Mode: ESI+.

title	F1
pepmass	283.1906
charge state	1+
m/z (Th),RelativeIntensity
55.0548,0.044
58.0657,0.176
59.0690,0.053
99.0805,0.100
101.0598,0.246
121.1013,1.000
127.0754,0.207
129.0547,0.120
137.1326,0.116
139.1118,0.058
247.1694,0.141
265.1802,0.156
Ion formula C16H27O4+; adduct and structure open. Confidence 1.00. RT = 225 s.
Peak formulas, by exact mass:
- m/z 265.1802 C16H25O3+ (H2O lost)
- m/z 247.1694 C16H23O2+ (2 H2O lost)
- m/z 139.1118 C9H15O+
- m/z 137.1326 C10H17+
- m/z 129.0547 C6H9O3+
- m/z 127.0754 C7H11O2+
- m/z 121.1013 C9H13+
- m/z 101.0598 C5H9O2+
- m/z 99.0805 C6H11O+
- m/z 55.0548 C4H7+

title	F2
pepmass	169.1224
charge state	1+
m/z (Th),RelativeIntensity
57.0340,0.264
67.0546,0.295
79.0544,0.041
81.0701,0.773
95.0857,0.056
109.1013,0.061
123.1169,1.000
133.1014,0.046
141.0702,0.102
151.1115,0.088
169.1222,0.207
C10H17O2+; most likely C10H16O2 as [M+H]+. No structure assigned. Confidence 0.76. RT = 228 s.
Structure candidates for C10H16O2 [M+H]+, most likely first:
- Chrysanthemic acid, CC(C)=CC1C(C(=O)O)C1(C)C 0.06
- CC1COC(=O)C2C(C)CCC12 0.06
- not listed 0.88
Peak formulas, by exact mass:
- m/z 169.1222 C10H17O2+ (precursor)
- m/z 151.1115 C10H15O+ (H2O lost)
- m/z 133.1014 C10H13+ (2 H2O lost)
- m/z 123.1169 C9H15+ (CH2O2 lost)
- m/z 109.1013 C8H13+ (C2H4O2 lost)
- m/z 95.0857 C7H11+ (C3H6O2 lost)
- m/z 81.0701 C6H9+ (C4H8O2 lost)
- m/z 79.0544 C6H7+ (C4H10O2 lost)
- m/z 67.0546 C5H7+
- m/z 57.0340 C3H5O+

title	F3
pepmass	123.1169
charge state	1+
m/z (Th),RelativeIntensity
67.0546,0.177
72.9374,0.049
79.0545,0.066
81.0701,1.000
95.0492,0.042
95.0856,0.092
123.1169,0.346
Ion formula C9H15+; adduct and structure open. Confidence 1.00. RT = 229 s.
Peak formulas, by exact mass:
- m/z 123.1169 C9H15+ (precursor)
- m/z 95.0856 C7H11+ (C2H4 lost)
- m/z 81.0701 C6H9+ (C3H6 lost)
- m/z 79.0545 C6H7+ (C3H8 lost)
- m/z 67.0546 C5H7+ (C4H8 lost)

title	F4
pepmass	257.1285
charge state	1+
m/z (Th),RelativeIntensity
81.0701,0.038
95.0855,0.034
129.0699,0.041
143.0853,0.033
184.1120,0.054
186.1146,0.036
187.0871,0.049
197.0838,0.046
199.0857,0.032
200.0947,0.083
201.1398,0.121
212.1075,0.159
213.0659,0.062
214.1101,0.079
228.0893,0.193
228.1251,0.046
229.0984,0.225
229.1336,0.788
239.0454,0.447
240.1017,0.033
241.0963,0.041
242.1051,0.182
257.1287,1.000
Ion formula C15H17N2O2+; adduct and structure open. Confidence 1.00. RT = 230 s.
Peak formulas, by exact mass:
- m/z 257.1287 C15H17N2O2+ (precursor)
- m/z 242.1051 C14H14N2O2+•
- m/z 241.0963 C14H13N2O2+ (CH4 lost)
- m/z 240.1017 C15H14NO2+ (NH3 lost)
- m/z 229.1336 C14H17N2O+ (CO lost)
- m/z 228.0893 C13H12N2O2+•
- m/z 214.1101 C13H14N2O+•
- m/z 213.0659 C12H9N2O2+ (C3H8 lost)
- m/z 212.1075 C14H14NO+ (CH3NO lost)
- m/z 200.0947 C12H12N2O+•
- m/z 199.0857 C12H11N2O+ (C3H6O lost)
- m/z 187.0871 C11H11N2O+ (C4H6O lost)
- m/z 184.1120 C13H14N+ (C2H3NO2 lost)
- m/z 143.0853 C11H11+
- m/z 129.0699 C10H9+
- m/z 95.0855 C7H11+
- m/z 81.0701 C6H9+

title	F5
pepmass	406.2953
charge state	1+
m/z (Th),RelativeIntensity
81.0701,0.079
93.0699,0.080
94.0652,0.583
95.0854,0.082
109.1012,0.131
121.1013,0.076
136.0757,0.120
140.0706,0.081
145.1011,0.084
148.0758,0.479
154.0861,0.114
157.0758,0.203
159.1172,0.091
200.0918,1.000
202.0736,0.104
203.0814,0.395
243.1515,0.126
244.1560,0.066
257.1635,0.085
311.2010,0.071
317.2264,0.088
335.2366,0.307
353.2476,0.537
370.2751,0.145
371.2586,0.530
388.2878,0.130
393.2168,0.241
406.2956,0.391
Ion formula C24H40NO4+; adduct and structure open. Class: Steroids and steroid derivatives. Confidence 1.00. RT = 231 s.
Peak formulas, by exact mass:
- m/z 406.2956 C24H40NO4+ (precursor)
- m/z 371.2586 C24H35O3+ (H2O + NH3 lost)
- m/z 370.2751 C24H36NO2+ (2 H2O lost)
- m/z 353.2476 C24H33O2+ (2 H2O + NH3 lost)
- m/z 335.2366 C24H31O+ (H9NO3 lost)
- m/z 317.2264 C24H29+ (H11NO4 lost)
- m/z 311.2010 C21H27O2+ (C3H13NO2 lost)
- m/z 200.0918 C9H14NO4+
- m/z 159.1172 C12H15+
- m/z 154.0861 C8H12NO2+
- m/z 148.0758 C9H10NO+
- m/z 145.1011 C11H13+
- m/z 140.0706 C7H10NO2+
- m/z 136.0757 C8H10NO+
- m/z 121.1013 C9H13+
- m/z 109.1012 C8H13+
- m/z 95.0854 C7H11+
- m/z 94.0652 C6H8N+
- m/z 93.0699 C7H9+
- m/z 81.0701 C6H9+

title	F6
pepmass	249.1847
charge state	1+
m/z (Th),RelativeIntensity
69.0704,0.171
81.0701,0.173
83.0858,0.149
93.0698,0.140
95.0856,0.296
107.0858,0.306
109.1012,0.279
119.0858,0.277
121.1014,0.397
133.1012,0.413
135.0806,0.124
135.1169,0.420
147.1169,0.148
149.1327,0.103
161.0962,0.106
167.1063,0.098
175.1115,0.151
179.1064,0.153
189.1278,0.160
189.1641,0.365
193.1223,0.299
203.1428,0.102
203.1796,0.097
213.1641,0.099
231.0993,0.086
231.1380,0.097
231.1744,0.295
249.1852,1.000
Ion formula C16H25O2+; adduct and structure open. Confidence 1.00. RT = 234 s.
Peak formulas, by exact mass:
- m/z 249.1852 C16H25O2+ (precursor)
- m/z 231.1744 C16H23O+ (H2O lost)
- m/z 213.1641 C16H21+ (2 H2O lost)
- m/z 203.1796 C15H23+ (CH2O2 lost)
- m/z 203.1428 C14H19O+ (C2H6O lost)
- m/z 193.1223 C12H17O2+ (C4H8 lost)
- m/z 189.1641 C14H21+ (C2H4O2 lost)
- m/z 189.1278 C13H17O+ (C3H8O lost)
- m/z 179.1064 C11H15O2+ (C5H10 lost)
- m/z 175.1115 C12H15O+ (C4H10O lost)
- m/z 167.1063 C10H15O2+ (C6H10 lost)
- m/z 161.0962 C11H13O+ (C5H12O lost)
- m/z 149.1327 C11H17+
- m/z 147.1169 C11H15+
- m/z 135.1169 C10H15+
- m/z 135.0806 C9H11O+
- m/z 133.1012 C10H13+
- m/z 121.1014 C9H13+
- m/z 119.0858 C9H11+
- m/z 109.1012 C8H13+
- m/z 107.0858 C8H11+
- m/z 95.0856 C7H11+
- m/z 93.0698 C7H9+
- m/z 83.0858 C6H11+
- m/z 81.0701 C6H9+
- m/z 69.0704 C5H9+

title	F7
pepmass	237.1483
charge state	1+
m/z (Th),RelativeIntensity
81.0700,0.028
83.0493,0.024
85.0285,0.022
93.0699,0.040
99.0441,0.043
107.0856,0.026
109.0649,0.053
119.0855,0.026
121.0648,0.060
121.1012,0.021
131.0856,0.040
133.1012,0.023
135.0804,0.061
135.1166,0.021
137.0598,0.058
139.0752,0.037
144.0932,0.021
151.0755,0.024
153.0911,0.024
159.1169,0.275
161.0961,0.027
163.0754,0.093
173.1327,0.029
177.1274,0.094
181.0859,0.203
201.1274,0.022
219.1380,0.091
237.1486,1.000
C14H21O3+; most likely C14H20O3 as [M+H]+. No structure assigned. Confidence 0.90. RT = 236 s.
Peak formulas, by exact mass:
- m/z 237.1486 C14H21O3+ (precursor)
- m/z 219.1380 C14H19O2+ (H2O lost)
- m/z 201.1274 C14H17O+ (2 H2O lost)
- m/z 181.0859 C10H13O3+ (C4H8 lost)
- m/z 177.1274 C12H17O+ (C2H4O2 lost)
- m/z 173.1327 C13H17+ (CH2O2 + H2O lost)
- m/z 163.0754 C10H11O2+ (C4H10O lost)
- m/z 161.0961 C11H13O+ (C3H8O2 lost)
- m/z 159.1169 C12H15+ (C2H6O3 lost)
- m/z 153.0911 C9H13O2+ (C5H8O lost)
- m/z 151.0755 C9H11O2+ (C5H10O lost)
- m/z 139.0752 C8H11O2+ (C6H10O lost)
- m/z 137.0598 C8H9O2+
- m/z 135.1166 C10H15+
- m/z 135.0804 C9H11O+
- m/z 133.1012 C10H13+
- m/z 131.0856 C10H11+
- m/z 121.1012 C9H13+
- m/z 121.0648 C8H9O+
- m/z 119.0855 C9H11+
- m/z 109.0649 C7H9O+
- m/z 107.0856 C8H11+
- m/z 99.0441 C5H7O2+
- m/z 93.0699 C7H9+
- m/z 85.0285 C4H5O2+
- m/z 83.0493 C5H7O+
- m/z 81.0700 C6H9+

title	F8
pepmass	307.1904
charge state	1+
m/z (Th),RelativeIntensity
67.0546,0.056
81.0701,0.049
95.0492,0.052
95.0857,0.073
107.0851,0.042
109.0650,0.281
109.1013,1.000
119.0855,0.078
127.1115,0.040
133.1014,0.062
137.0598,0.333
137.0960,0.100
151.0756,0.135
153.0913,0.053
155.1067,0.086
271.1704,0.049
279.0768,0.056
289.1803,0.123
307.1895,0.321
Ion formula C18H27O4+; adduct and structure open. Confidence 0.99. RT = 242 s.
Peak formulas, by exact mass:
- m/z 307.1895 C18H27O4+ (precursor)
- m/z 289.1803 C18H25O3+ (H2O lost)
- m/z 155.1067 C9H15O2+
- m/z 153.0913 C9H13O2+
- m/z 151.0756 C9H11O2+
- m/z 137.0960 C9H13O+
- m/z 137.0598 C8H9O2+
- m/z 133.1014 C10H13+
- m/z 127.1115 C8H15O+
- m/z 119.0855 C9H11+
- m/z 109.1013 C8H13+
- m/z 109.0650 C7H9O+
- m/z 107.0851 C8H11+
- m/z 95.0857 C7H11+
- m/z 95.0492 C6H7O+
- m/z 81.0701 C6H9+
- m/z 67.0546 C5H7+

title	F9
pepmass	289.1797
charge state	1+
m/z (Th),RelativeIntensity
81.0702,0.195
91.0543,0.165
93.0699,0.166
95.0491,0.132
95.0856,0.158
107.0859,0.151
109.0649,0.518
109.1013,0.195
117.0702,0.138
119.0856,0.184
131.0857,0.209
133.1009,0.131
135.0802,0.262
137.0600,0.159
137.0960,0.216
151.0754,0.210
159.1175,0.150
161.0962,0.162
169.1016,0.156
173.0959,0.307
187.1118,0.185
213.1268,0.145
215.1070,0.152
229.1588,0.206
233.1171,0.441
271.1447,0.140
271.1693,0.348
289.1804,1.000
Ion formula C18H25O3+; adduct and structure open. Confidence 1.00. RT = 242 s.
Peak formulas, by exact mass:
- m/z 289.1804 C18H25O3+ (precursor)
- m/z 271.1693 C18H23O2+ (H2O lost)
- m/z 233.1171 C14H17O3+ (C4H8 lost)
- m/z 229.1588 C16H21O+ (C2H4O2 lost)
- m/z 215.1070 C14H15O2+ (C4H10O lost)
- m/z 213.1268 C15H17O+ (C3H8O2 lost)
- m/z 187.1118 C13H15O+
- m/z 173.0959 C12H13O+
- m/z 169.1016 C13H13+
- m/z 161.0962 C11H13O+
- m/z 159.1175 C12H15+
- m/z 151.0754 C9H11O2+
- m/z 137.0960 C9H13O+
- m/z 137.0600 C8H9O2+
- m/z 135.0802 C9H11O+
- m/z 133.1009 C10H13+
- m/z 131.0857 C10H11+
- m/z 119.0856 C9H11+
- m/z 117.0702 C9H9+
- m/z 109.1013 C8H13+
- m/z 109.0649 C7H9O+
- m/z 107.0859 C8H11+
- m/z 95.0856 C7H11+
- m/z 95.0491 C6H7O+
- m/z 93.0699 C7H9+
- m/z 91.0543 C7H7+
- m/z 81.0702 C6H9+

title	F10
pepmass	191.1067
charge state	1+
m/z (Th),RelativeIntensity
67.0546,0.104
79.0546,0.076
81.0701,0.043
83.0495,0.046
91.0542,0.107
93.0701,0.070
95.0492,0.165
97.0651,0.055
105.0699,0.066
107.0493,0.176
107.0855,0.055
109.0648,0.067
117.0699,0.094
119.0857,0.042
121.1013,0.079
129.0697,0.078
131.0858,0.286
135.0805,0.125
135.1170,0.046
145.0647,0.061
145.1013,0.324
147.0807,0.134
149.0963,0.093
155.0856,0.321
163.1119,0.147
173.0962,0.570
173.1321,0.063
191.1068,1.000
Ion formula C12H15O2+; adduct and structure open. Confidence 1.00. RT = 244 s.
Peak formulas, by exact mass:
- m/z 191.1068 C12H15O2+ (precursor)
- m/z 173.0962 C12H13O+ (H2O lost)
- m/z 163.1119 C11H15O+ (CO lost)
- m/z 155.0856 C12H11+ (2 H2O lost)
- m/z 149.0963 C10H13O+ (C2H2O lost)
- m/z 147.0807 C10H11O+ (C2H4O lost)
- m/z 145.1013 C11H13+ (CH2O2 lost)
- m/z 145.0647 C10H9O+ (C2H6O lost)
- m/z 135.1170 C10H15+ (C2O2 lost)
- m/z 135.0805 C9H11O+ (C3H4O lost)
- m/z 131.0858 C10H11+ (C2H4O2 lost)
- m/z 129.0697 C10H9+ (C2H6O2 lost)
- m/z 121.1013 C9H13+ (C3H2O2 lost)
- m/z 119.0857 C9H11+ (C3H4O2 lost)
- m/z 117.0699 C9H9+ (C3H6O2 lost)
- m/z 109.0648 C7H9O+ (C5H6O lost)
- m/z 107.0855 C8H11+ (C4H4O2 lost)
- m/z 107.0493 C7H7O+ (C5H8O lost)
- m/z 105.0699 C8H9+ (C4H6O2 lost)
- m/z 97.0651 C6H9O+ (C6H6O lost)
- m/z 95.0492 C6H7O+ (C6H8O lost)
- m/z 93.0701 C7H9+ (C5H6O2 lost)
- m/z 91.0542 C7H7+
- m/z 83.0495 C5H7O+
- m/z 81.0701 C6H9+
- m/z 79.0546 C6H7+
- m/z 67.0546 C5H7+

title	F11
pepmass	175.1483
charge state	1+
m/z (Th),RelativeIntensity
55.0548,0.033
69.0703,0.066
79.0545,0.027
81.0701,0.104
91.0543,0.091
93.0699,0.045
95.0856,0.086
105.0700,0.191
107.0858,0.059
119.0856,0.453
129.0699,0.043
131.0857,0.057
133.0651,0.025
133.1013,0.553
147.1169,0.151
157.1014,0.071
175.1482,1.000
Ion formula C13H19+; adduct and structure open. Confidence 1.00. RT = 245 s.
Structure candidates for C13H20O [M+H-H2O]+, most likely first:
- 2,5,5-trimethyl-1,3,6,7-tetrahydronaphthalen-2-ol, CC1(O)CC=C2C(=CCCC2(C)C)C1 0.12
- CC1=CC2=CC(O)CC(C)(C)C2CC1 (in silico) 0.03
- not listed 0.85
Peak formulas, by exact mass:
- m/z 175.1482 C13H19+ (precursor)
- m/z 147.1169 C11H15+ (C2H4 lost)
- m/z 133.1013 C10H13+ (C3H6 lost)
- m/z 131.0857 C10H11+ (C3H8 lost)
- m/z 119.0856 C9H11+ (C4H8 lost)
- m/z 107.0858 C8H11+ (C5H8 lost)
- m/z 105.0700 C8H9+ (C5H10 lost)
- m/z 95.0856 C7H11+ (C6H8 lost)
- m/z 93.0699 C7H9+ (C6H10 lost)
- m/z 91.0543 C7H7+ (C6H12 lost)
- m/z 81.0701 C6H9+ (C7H10 lost)
- m/z 79.0545 C6H7+ (C7H12 lost)
- m/z 69.0703 C5H9+
- m/z 55.0548 C4H7+

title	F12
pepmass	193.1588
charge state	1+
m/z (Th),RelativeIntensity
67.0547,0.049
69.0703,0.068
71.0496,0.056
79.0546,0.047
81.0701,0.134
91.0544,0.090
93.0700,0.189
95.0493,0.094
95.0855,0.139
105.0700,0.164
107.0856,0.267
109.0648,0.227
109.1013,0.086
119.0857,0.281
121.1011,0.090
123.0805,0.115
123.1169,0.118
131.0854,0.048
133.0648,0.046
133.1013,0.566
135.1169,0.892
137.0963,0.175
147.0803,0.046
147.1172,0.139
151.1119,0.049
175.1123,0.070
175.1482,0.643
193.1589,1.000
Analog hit: 12-Hydroxy lauric acid | O=C(O)CCCCCCCCCCCO | [M+H-2H2O]+ | delta +12.0000 | +C. Ion formula C13H21O+. Treat the relationship as a lead only. RT = 247 s.
Peak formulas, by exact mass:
- m/z 193.1589 C13H21O+ (precursor)
- m/z 175.1482 C13H19+ (H2O lost)
- m/z 151.1119 C10H15O+ (C3H6 lost)
- m/z 147.1172 C11H15+ (C2H6O lost)
- m/z 137.0963 C9H13O+ (C4H8 lost)
- m/z 135.1169 C10H15+ (C3H6O lost)
- m/z 133.1013 C10H13+ (C3H8O lost)
- m/z 123.1169 C9H15+ (C4H6O lost)
- m/z 123.0805 C8H11O+ (C5H10 lost)
- m/z 121.1011 C9H13+ (C4H8O lost)
- m/z 119.0857 C9H11+ (C4H10O lost)
- m/z 109.1013 C8H13+ (C5H8O lost)
- m/z 109.0648 C7H9O+ (C6H12 lost)
- m/z 107.0856 C8H11+ (C5H10O lost)
- m/z 105.0700 C8H9+ (C5H12O lost)
- m/z 95.0855 C7H11+ (C6H10O lost)
- m/z 95.0493 C6H7O+ (C7H14 lost)
- m/z 93.0700 C7H9+
- m/z 91.0544 C7H7+
- m/z 81.0701 C6H9+
- m/z 79.0546 C6H7+
- m/z 71.0496 C4H7O+
- m/z 69.0703 C5H9+
- m/z 67.0547 C5H7+

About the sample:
Source given for the study: environmental samples
Acquired on: Q Exactive
Study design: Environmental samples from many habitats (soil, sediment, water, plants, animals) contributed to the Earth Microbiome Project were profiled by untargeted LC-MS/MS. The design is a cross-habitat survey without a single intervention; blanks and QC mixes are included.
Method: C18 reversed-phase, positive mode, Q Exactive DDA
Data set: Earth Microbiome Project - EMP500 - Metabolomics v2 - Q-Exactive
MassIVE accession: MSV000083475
